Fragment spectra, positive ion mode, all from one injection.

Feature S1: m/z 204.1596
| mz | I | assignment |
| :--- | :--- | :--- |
| 81.0697 | 500 | C6H9+ |
| 118.0654 | 449 |  |
| 123.1169 | 191 | C9H15+ (CH7NO3 lost) |
| 140.1434 | 1000 | C9H18N+ (CH2O2 + H2O lost) |
| 143.0729 | 188 |  |
| 144.0803 | 149 |  |
| 146.0602 | 395 |  |
| 158.1540 | 256 | C9H20NO+ (CH2O2 lost) |
| 186.1493 | 875 | C10H20NO2+ (H2O lost) |
| 188.0709 | 632 |  |
Result: Likely formula C10H21NO3 ([M+H]+, ion C10H22NO3+). Observed at 69 s.

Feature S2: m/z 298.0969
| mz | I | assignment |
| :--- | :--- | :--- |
| 86.0963 | 50 | C5H12N+ |
| 110.0348 | 54 | C4H4N3O+ |
| 136.0615 | 742 | C5H6N5+ |
| 164.0926 | 225 | C7H10N5+ |
| 180.0882 | 1000 | C7H10N5O+ |
| 181.0917 | 141 |  |
| 298.0967 | 71 | precursor |
Result: Likely formula C11H15N5O3S ([M+H]+, ion C11H16N5O3S+). Observed at 74 s.
Structure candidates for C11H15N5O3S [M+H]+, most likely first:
- 5'-methylthioadenosine, CSCC1OC(n2cnc3c(N)ncnc32)C(O)C1O: 26%
- not listed: 74%

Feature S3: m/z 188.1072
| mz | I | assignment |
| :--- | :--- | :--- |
| 91.0543 | 368 | C7H7+ (C5H7NO lost) |
| 128.0622 | 396 | C10H8+• |
| 129.0690 | 199 | C10H9+ (C2H5NO lost) |
| 131.0856 | 1000 | C10H11+ (C2H3NO lost) |
| 132.0887 | 101 |  |
| 143.0846 | 164 | C11H11+ (CH3NO lost) |
| 159.0799 | 238 | C11H11O+ (CH3N lost) |
| 170.0964 | 116 | C12H12N+ (H2O lost) |
| 171.0806 | 109 | C12H11O+ (NH3 lost) |
| 188.1068 | 504 | precursor |
Result: Likely formula C12H13NO ([M+H]+, ion C12H14NO+). Observed at 88 s.

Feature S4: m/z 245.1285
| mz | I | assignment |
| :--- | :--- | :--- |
| 91.0542 | 57 | C7H7+ |
| 154.0735 | 50 |  |
| 185.1076 | 1000 | C12H13N2+ (C2H4O2 lost) |
| 186.1107 | 149 |  |
| 217.1087 | 69 |  |
| 227.1176 | 126 | C14H15N2O+ (H2O lost) |
| 245.1292 | 533 | precursor |
Result: The ion is C14H17N2O2+. Observed at 192 s.

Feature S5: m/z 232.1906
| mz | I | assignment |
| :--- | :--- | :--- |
| 67.0538 | 69 | C5H7+ |
| 81.0698 | 206 | C6H9+ |
| 93.0696 | 71 | C7H9+ |
| 95.0855 | 444 | C7H11+ |
| 109.1009 | 117 | C8H13+ |
| 168.1747 | 980 | C11H22N+ (CH2O2 + H2O lost) |
| 169.1774 | 98 |  |
| 196.1693 | 78 | C12H22NO+ (2 H2O lost) |
| 214.1804 | 1000 | C12H24NO2+ (H2O lost) |
| 215.1843 | 168 |  |
Result: Likely formula C12H25NO3 ([M+H]+, ion C12H26NO3+). Observed at 269 s.
Structure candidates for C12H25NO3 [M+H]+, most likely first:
- 2-amino-3-hydroxydodecanoic acid, CCCCCCCCCC(O)C(N)C(=O)O: 30%
- 2-amino-12-hydroxydodecanoic acid, NC(CCCCCCCCCCO)C(=O)O: 9%
- 2-amino-5-hydroxydodecanoic acid, CCCCCCCC(O)CCC(N)C(=O)O: 6%
- CC(O)CCCCCCCCC(N)C(=O)O (in silico): 4%
- not listed: 51%

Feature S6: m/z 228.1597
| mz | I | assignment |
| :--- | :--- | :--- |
| 79.0547 | 138 | C6H7+ |
| 93.0703 | 173 | C7H9+ |
| 95.0858 | 140 | C7H11+ |
| 107.0858 | 122 | C8H11+ |
| 111.0444 | 144 | C6H7O2+ |
| 165.1279 | 102 | C11H17O+ (CH5NO2 lost) |
| 183.1382 | 633 | C11H19O2+ (CH3NO lost) |
| 195.1378 | 221 |  |
| 211.1332 | 1000 | C12H19O3+ (NH3 lost) |
| 212.1366 | 168 |  |
Result: The ion is C12H22NO3+. Observed at 292 s.

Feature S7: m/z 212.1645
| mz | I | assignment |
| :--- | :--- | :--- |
| 79.0542 | 177 | C6H7+ |
| 82.0650 | 254 | C5H8N+ |
| 84.0444 | 224 | C4H6NO+ |
| 93.0700 | 271 | C7H9+ |
| 110.0602 | 385 | C6H8NO+ |
| 135.1167 | 236 | C10H15+ (C2H7NO2 lost) |
| 194.1541 | 1000 | C12H20NO+ (H2O lost) |
| 195.1382 | 167 | C12H19O2+ (NH3 lost) |
| 195.1563 | 168 |  |
| 210.1482 | 154 |  |
Result: The ion is C12H22NO2+. Observed at 294 s.

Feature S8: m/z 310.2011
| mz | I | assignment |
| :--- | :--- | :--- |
| 95.0856 | 99 | C7H11+ |
| 154.0863 | 99 | C8H12NO2+ |
| 181.1221 | 101 | C11H17O2+ |
| 191.0703 | 79 |  |
| 209.0791 | 147 |  |
| 250.1321 | 74 |  |
| 275.1647 | 172 | C17H23O3+ (H2O + NH3 lost) |
| 292.1910 | 1000 | C17H26NO3+ (H2O lost) |
| 293.1942 | 173 |  |
| 310.2019 | 301 | precursor |
Result: The ion is C17H28NO4+. Observed at 312 s.

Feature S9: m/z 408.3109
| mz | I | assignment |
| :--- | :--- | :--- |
| 107.0858 | 328 | C8H11+ |
| 131.0861 | 315 | C10H11+ |
| 133.1011 | 536 | C10H13+ |
| 135.1171 | 270 | C10H15+ |
| 159.1169 | 590 | C12H15+ |
| 337.2522 | 314 | C24H33O+ (H9NO3 lost) |
| 354.2792 | 1000 | C24H36NO+ (3 H2O lost) |
| 355.2819 | 275 |  |
| 390.2997 | 823 | C24H40NO3+ (H2O lost) |
| 408.3106 | 599 | precursor |
Result: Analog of 3a,7k-chenodeoxy-cholic-acid (CC(CCC(=O)O)C1CCC2C3C(=O)CC4CC(O)CCC4(C)C3CCC12C); mass difference +17.0265, +H3N. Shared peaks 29, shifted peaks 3. That gives C24H42NO4+. Treat the relationship as a lead only. Observed at 351 s.

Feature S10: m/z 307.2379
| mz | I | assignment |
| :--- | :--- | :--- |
| 122.0611 | 84 |  |
| 136.0764 | 52 | C8H10NO+ |
| 179.1308 | 105 | C11H17NO+• |
| 192.1377 | 48 | C12H18NO+ |
| 262.2161 | 150 | C17H28NO+ (CH3NO lost) |
| 290.2111 | 801 | C18H28NO2+ (NH3 lost) |
| 291.2153 | 177 |  |
| 307.2384 | 1000 | precursor |
Result: The ion is C18H31N2O2+. Observed at 374 s.

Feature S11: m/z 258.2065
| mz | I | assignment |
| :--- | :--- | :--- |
| 79.0540 | 191 | C6H7+ |
| 81.0698 | 274 | C6H9+ |
| 93.0697 | 198 | C7H9+ |
| 95.0856 | 321 | C7H11+ |
| 107.0855 | 227 | C8H11+ |
| 121.1011 | 379 | C9H13+ |
| 163.1484 | 455 | C12H19+ (C2H9NO3 lost) |
| 181.1590 | 329 | C12H21O+ (C2H7NO2 lost) |
| 240.1959 | 1000 | C14H26NO2+ (H2O lost) |
| 241.1992 | 182 |  |
Result: The ion is C14H28NO3+. Observed at 386 s.

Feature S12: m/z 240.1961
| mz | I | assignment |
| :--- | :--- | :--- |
| 79.0540 | 270 | C6H7+ |
| 81.0698 | 445 | C6H9+ |
| 93.0698 | 356 | C7H9+ |
| 95.0852 | 492 | C7H11+ |
| 107.0858 | 299 | C8H11+ |
| 120.0446 | 450 |  |
| 121.1012 | 513 | C9H13+ |
| 163.1483 | 1000 | C12H19+ (C2H7NO2 lost) |
| 181.1587 | 497 | C12H21O+ (C2H5NO lost) |
| 240.1956 | 315 | precursor |
Result: The ion is C14H26NO2+. Observed at 386 s.

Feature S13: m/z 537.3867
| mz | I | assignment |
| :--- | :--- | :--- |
| 278.1726 | 163 | C14H25NNaO3+ |
| 279.1755 | 56 |  |
| 280.1882 | 1000 | C14H27NNaO3+ |
| 281.1917 | 149 |  |
Result: The ion is C28H54N2NaO6+. Observed at 388 s.

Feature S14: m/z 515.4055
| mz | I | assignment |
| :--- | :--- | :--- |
| 81.0701 | 59 | C6H9+ |
| 121.1008 | 90 | C9H13+ |
| 163.1480 | 372 | C12H19+ |
| 181.1580 | 198 | C12H21O+ |
| 205.1581 | 91 | C14H21O+ |
| 240.1953 | 1000 | C14H26NO2+ |
| 241.1978 | 153 |  |
| 256.1899 | 197 | C14H26NO3+ |
| 258.2055 | 671 | C14H28NO3+ |
| 259.2095 | 101 |  |
Result: The ion is C28H55N2O6+. Observed at 389 s.

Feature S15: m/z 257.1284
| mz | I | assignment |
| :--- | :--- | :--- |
| 91.0543 | 66 | C7H7+ |
| 92.0498 | 191 | C6H6N+ |
| 95.0857 | 67 | C7H11+ |
| 129.0555 | 67 |  |
| 133.0759 | 587 | C8H9N2+ |
| 197.1073 | 138 | C13H13N2+ (C2H4O2 lost) |
| 211.1231 | 212 | C14H15N2+ (CH2O2 lost) |
| 212.1295 | 69 |  |
| 239.1173 | 183 | C15H15N2O+ (H2O lost) |
| 257.1281 | 1000 | precursor |
Result: The ion is C15H17N2O2+. Observed at 407 s.

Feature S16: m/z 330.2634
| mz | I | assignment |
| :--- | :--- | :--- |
| 81.0695 | 172 | C6H9+ |
| 95.0856 | 321 | C7H11+ |
| 97.0649 | 204 | C6H9O+ |
| 109.1011 | 235 | C8H13+ |
| 234.2218 | 1000 | C16H28N+ (C2H8O4 lost) |
| 276.2318 | 335 | C18H30NO+ (3 H2O lost) |
| 277.2160 | 176 | C18H29O2+ (2 H2O + NH3 lost) |
| 279.2316 | 219 |  |
| 294.2430 | 816 | C18H32NO2+ (2 H2O lost) |
| 296.2578 | 288 |  |
Result: The ion is C18H36NO4+. Observed at 410 s.

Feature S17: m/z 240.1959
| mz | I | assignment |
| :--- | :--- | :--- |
| 81.0696 | 73 | C6H9+ |
| 95.0853 | 92 | C7H11+ |
| 96.0806 | 215 | C6H10N+ |
| 97.0649 | 304 | C6H9O+ |
| 121.1014 | 64 | C9H13+ |
| 180.1748 | 1000 | C12H22N+ (C2H4O2 lost) |
| 181.1590 | 112 | C12H21O+ (C2H5NO lost) |
| 181.1773 | 117 |  |
| 221.1537 | 72 |  |
| 222.1852 | 430 | C14H24NO+ (H2O lost) |
Result: The ion is C14H26NO2+. Observed at 422 s.

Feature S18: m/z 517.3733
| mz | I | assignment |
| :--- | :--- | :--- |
| 81.0700 | 70 | C6H9+ |
| 95.0860 | 89 | C7H11+ |
| 121.1016 | 70 | C9H13+ |
| 163.1482 | 521 | C12H19+ |
| 181.1586 | 542 | C12H21O+ |
| 223.1690 | 153 | C14H23O2+ |
| 241.1801 | 1000 | C14H25O3+ |
| 242.1839 | 143 |  |
| 259.1900 | 582 | C14H27O4+ |
| 260.1940 | 98 |  |
Result: The ion is C28H53O8+. Observed at 438 s.

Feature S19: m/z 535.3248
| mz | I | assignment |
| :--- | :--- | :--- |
| 279.1564 | 1000 | C14H24NaO4+ |
| 280.1600 | 102 |  |
| 281.1722 | 157 | C14H26NaO4+ |
Result: The ion is C28H48NaO8+. Observed at 445 s.

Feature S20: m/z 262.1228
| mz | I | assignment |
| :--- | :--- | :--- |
| 129.0700 | 127 | C10H9+ |
| 184.0757 | 966 | C12H10NO+ (C6H6 lost) |
| 185.0798 | 129 |  |
| 262.1229 | 1000 | precursor |
Result: Formula only (level 4): C18H15NO, [M+H]+. Observed at 448 s.

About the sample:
Organism or sample type: Burkholderia cenocepacia
MS platform: impact II
Medium: synthetic CF sputum medium (SCFM2)
Genotype: wild type
Method: positive mode, impact II
Strain: K56-2
Data set: 04142022 B.cenocepacia pigment specific metabolism
Accession: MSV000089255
